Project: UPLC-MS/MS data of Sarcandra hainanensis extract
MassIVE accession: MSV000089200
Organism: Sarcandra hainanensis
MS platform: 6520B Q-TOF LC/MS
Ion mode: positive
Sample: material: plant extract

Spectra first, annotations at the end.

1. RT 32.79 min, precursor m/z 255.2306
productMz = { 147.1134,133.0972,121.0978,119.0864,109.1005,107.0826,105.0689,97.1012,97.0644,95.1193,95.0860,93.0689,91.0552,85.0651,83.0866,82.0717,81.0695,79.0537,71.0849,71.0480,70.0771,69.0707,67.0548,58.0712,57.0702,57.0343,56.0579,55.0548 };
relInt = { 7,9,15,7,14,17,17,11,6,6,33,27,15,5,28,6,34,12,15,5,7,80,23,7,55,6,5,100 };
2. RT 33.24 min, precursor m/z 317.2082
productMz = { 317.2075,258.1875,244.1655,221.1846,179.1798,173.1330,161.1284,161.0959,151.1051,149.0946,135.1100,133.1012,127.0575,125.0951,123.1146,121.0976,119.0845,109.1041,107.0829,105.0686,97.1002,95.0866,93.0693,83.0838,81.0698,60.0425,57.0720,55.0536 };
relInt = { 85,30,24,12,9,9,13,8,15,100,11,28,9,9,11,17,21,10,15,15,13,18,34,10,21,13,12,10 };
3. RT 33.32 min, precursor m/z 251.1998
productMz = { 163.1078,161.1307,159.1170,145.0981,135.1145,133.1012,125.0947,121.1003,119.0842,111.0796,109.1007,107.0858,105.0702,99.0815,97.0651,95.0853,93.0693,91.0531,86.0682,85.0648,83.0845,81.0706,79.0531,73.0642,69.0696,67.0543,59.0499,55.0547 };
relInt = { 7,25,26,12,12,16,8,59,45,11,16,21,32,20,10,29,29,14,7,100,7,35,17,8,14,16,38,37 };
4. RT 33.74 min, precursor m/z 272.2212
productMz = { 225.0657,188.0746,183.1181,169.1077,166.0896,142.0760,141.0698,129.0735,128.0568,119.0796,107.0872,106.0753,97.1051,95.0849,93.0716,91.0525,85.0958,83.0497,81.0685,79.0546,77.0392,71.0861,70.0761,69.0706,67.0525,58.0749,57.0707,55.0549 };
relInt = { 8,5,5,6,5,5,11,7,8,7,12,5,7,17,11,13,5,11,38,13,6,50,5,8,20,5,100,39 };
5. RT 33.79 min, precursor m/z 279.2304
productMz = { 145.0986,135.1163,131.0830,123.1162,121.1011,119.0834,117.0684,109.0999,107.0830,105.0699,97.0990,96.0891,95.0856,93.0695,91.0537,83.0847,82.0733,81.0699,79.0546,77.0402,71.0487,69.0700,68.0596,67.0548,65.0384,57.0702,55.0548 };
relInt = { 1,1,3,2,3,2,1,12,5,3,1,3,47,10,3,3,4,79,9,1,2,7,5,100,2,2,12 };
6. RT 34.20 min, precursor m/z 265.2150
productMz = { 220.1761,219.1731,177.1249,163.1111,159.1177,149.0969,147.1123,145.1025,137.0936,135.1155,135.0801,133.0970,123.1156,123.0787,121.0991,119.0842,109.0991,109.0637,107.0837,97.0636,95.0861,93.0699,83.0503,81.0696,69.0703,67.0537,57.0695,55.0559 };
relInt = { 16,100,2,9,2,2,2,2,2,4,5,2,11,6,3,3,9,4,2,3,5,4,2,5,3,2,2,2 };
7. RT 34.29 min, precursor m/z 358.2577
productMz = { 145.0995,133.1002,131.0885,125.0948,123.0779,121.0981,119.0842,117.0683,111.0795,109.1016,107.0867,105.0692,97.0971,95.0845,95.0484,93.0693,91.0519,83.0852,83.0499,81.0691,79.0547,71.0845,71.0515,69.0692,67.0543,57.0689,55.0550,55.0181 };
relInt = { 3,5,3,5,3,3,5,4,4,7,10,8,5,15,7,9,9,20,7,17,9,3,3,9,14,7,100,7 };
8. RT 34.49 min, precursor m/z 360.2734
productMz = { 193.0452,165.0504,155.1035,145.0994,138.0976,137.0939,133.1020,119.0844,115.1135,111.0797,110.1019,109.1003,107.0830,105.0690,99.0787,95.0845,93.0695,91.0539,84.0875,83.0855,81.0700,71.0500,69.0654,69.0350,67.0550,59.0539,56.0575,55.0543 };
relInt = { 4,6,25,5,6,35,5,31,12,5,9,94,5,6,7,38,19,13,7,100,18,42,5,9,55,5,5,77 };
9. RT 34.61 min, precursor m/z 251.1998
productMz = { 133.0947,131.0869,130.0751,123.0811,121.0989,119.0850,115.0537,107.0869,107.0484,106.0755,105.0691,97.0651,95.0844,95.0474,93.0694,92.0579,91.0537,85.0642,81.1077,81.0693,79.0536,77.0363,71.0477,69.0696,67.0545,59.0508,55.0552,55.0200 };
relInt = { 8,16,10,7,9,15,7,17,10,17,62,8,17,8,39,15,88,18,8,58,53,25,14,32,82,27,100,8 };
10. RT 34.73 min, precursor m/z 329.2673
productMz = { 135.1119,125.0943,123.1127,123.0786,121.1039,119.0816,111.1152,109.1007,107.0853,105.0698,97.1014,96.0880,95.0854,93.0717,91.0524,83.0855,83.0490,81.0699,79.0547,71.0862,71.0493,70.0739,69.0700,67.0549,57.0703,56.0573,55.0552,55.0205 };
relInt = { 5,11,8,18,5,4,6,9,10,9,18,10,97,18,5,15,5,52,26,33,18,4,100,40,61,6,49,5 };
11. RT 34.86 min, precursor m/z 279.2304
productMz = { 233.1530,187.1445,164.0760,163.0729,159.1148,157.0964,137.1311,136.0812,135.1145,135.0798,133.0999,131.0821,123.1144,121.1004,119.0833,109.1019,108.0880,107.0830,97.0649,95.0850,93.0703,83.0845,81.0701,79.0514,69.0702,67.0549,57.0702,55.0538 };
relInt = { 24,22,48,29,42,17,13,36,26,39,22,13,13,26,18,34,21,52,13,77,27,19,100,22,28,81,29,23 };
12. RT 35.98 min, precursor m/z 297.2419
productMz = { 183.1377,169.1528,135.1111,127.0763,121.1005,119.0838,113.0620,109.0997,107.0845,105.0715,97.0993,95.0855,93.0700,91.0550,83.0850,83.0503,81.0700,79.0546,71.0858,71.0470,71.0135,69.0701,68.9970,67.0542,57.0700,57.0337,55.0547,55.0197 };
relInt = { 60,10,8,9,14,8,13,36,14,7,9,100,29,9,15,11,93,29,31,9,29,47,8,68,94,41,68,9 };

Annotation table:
1 (255.2306): Ion formula C16H31O2+; adduct and structure open. Class: Fatty Acyls.
Peaks:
- 55.0548 = C4H7+
- 57.0343 = C3H5O+
- 57.0702 = C4H9+
- 67.0548 = C5H7+
- 69.0707 = C5H9+
- 71.0480 = C4H7O+
- 71.0849 = C5H11+
- 79.0537 = C6H7+
- 81.0695 = C6H9+
- 83.0866 = C6H11+
- 85.0651 = C5H9O+
- 91.0552 = C7H7+
- 93.0689 = C7H9+
- 95.0860 = C7H11+
- 97.0644 = C6H9O+
- 97.1012 = C7H13+
- 105.0689 = C8H9+
- 109.1005 = C8H13+
- 119.0864 = C9H11+
2 (317.2082): Ion formula C18H30NaO3+; adduct and structure open. This ion alone may not settle the call.
Peaks:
- 55.0536 = C4H7+
- 81.0698 = C6H9+
- 83.0838 = C6H11+
- 93.0693 = C7H9+
- 95.0866 = C7H11+
- 97.1002 = C7H13+
- 105.0686 = C8H9+
- 119.0845 = C9H11+
- 125.0951 = C8H13O+
- 149.0946 = C10H13O+
- 161.0959 = C11H13O+
- 173.1330 = C13H17+
- 179.1798 = C13H23+
- 221.1846 = C13H26NaO+
- 317.2075 = C18H30NaO3+ (precursor)
3 (251.1998): Ion formula C16H27O2+; adduct and structure open.
Peaks:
- 55.0547 = C4H7+
- 59.0499 = C3H7O+
- 67.0543 = C5H7+
- 69.0696 = C5H9+
- 73.0642 = C4H9O+
- 79.0531 = C6H7+
- 81.0706 = C6H9+
- 83.0845 = C6H11+
- 85.0648 = C5H9O+
- 91.0531 = C7H7+
- 93.0693 = C7H9+
- 95.0853 = C7H11+
- 97.0651 = C6H9O+
- 99.0815 = C6H11O+
- 105.0702 = C8H9+
- 107.0858 = C8H11+
- 109.1007 = C8H13+
- 111.0796 = C7H11O+
- 119.0842 = C9H11+
- 125.0947 = C8H13O+
- 161.1307 = C12H17+
4 (272.2212): Ion formula C15H30NO3+; adduct and structure open.
Structure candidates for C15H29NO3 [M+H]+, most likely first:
- N-Dodecanoyl-N-methylglycine, CCCCCCCCCCCC(=O)N(C)CC(=O)O, p=0.12
- none of these, p=0.88
Peaks:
- 55.0549 = C4H7+
- 57.0707 = C4H9+
- 67.0525 = C5H7+
- 69.0706 = C5H9+
- 71.0861 = C5H11+
- 77.0392 = C6H5+
- 79.0546 = C6H7+
- 81.0685 = C6H9+
- 83.0497 = C5H7O+
- 91.0525 = C7H7+
- 95.0849 = C7H11+
5 (279.2304): Ion C18H31O2+, likely [M+H]+ of C18H30O2; structure open. Class: Fatty Acyls.
Peaks:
- 55.0548 = C4H7+
- 67.0548 = C5H7+
- 69.0700 = C5H9+
- 79.0546 = C6H7+
- 81.0699 = C6H9+
- 93.0695 = C7H9+
- 95.0856 = C7H11+
- 109.0999 = C8H13+
6 (265.2150): Ion C17H29O2+, likely [M+H]+ of C17H28O2; structure open.
Structure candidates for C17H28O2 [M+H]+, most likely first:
- CCOC(C)(C)C1CCC(C)C2CC(=O)C(C)=C2C1 (in silico), p=0.07
- CCOC1(C)CCC(C(C)C)C2C=C(C)C(=O)CC21 (in silico), p=0.06
- CCOC(=O)C1C(C)=CCC2C(C)(C)CCCC12C, p=0.04
- none of these, p=0.83
Peaks:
- 81.0696 = C6H9+
- 95.0861 = C7H11+
- 109.0637 = C7H9O+
- 109.0991 = C8H13+
- 123.0787 = C8H11O+
- 123.1156 = C9H15+
- 135.0801 = C9H11O+
- 135.1155 = C10H15+
- 163.1111 = C11H15O+
- 219.1731 = C15H23O+
7 (358.2577): Ion formula C19H36NO5+; adduct and structure open.
Peaks:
- 55.0181 = C3H3O+
- 55.0550 = C4H7+
- 57.0689 = C4H9+
- 67.0543 = C5H7+
- 69.0692 = C5H9+
- 79.0547 = C6H7+
- 81.0691 = C6H9+
- 83.0499 = C5H7O+
- 83.0852 = C6H11+
- 93.0693 = C7H9+
- 95.0484 = C6H7O+
- 95.0845 = C7H11+
- 105.0692 = C8H9+
- 109.1016 = C8H13+
- 119.0842 = C9H11+
- 125.0948 = C8H13O+
8 (360.2734): Ion C19H38NO5+, likely [M+NH4]+ of C19H34O5; structure open.
Peaks:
- 55.0543 = C4H7+
- 67.0550 = C5H7+
- 71.0500 = C4H7O+
- 81.0700 = C6H9+
- 83.0855 = C6H11+
- 91.0539 = C7H7+
- 93.0695 = C7H9+
- 95.0845 = C7H11+
- 99.0787 = C6H11O+
- 105.0690 = C8H9+
- 109.1003 = C8H13+
- 111.0797 = C7H11O+
- 119.0844 = C9H11+
- 137.0939 = C9H13O+
9 (251.1998): Ion C16H27O2+, likely [M+H]+ of C16H26O2; structure open.
Peaks:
- 55.0552 = C4H7+
- 67.0545 = C5H7+
- 69.0696 = C5H9+
- 71.0477 = C4H7O+
- 79.0536 = C6H7+
- 81.0693 = C6H9+
- 85.0642 = C5H9O+
- 91.0537 = C7H7+
- 93.0694 = C7H9+
- 95.0474 = C6H7O+
- 95.0844 = C7H11+
- 97.0651 = C6H9O+
- 105.0691 = C8H9+
- 107.0484 = C7H7O+
- 115.0537 = C9H7+
- 119.0850 = C9H11+
- 123.0811 = C8H11O+
10 (329.2673): Ion C19H37O4+, likely [M+H]+ of C19H36O4; structure open. Class: Fatty Acyls.
Peaks:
- 55.0552 = C4H7+
- 57.0703 = C4H9+
- 67.0549 = C5H7+
- 69.0700 = C5H9+
- 71.0493 = C4H7O+
- 71.0862 = C5H11+
- 79.0547 = C6H7+
- 81.0699 = C6H9+
- 83.0490 = C5H7O+
- 83.0855 = C6H11+
- 91.0524 = C7H7+
- 95.0854 = C7H11+
- 97.1014 = C7H13+
- 105.0698 = C8H9+
- 107.0853 = C8H11+
- 109.1007 = C8H13+
- 111.1152 = C8H15+
- 123.0786 = C8H11O+
- 125.0943 = C8H13O+
11 (279.2304): Ion formula C18H31O2+; adduct and structure open. Class: Fatty Acyls.
Peaks:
- 55.0538 = C4H7+
- 57.0702 = C4H9+
- 67.0549 = C5H7+
- 69.0702 = C5H9+
- 81.0701 = C6H9+
- 83.0845 = C6H11+
- 93.0703 = C7H9+
- 95.0850 = C7H11+
- 97.0649 = C6H9O+
- 109.1019 = C8H13+
- 135.0798 = C9H11O+
- 137.1311 = C10H17+
12 (297.2419): Ion formula C18H33O3+; adduct and structure open.
Peaks:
- 55.0547 = C4H7+
- 57.0337 = C3H5O+
- 57.0700 = C4H9+
- 67.0542 = C5H7+
- 68.9970 = C3HO2+
- 69.0701 = C5H9+
- 71.0135 = C3H3O2+
- 71.0858 = C5H11+
- 79.0546 = C6H7+
- 81.0700 = C6H9+
- 83.0503 = C5H7O+
- 83.0850 = C6H11+
- 91.0550 = C7H7+
- 93.0700 = C7H9+
- 95.0855 = C7H11+
- 97.0993 = C7H13+
- 107.0845 = C8H11+
- 109.0997 = C8H13+
- 119.0838 = C9H11+
- 183.1377 = C11H19O2+
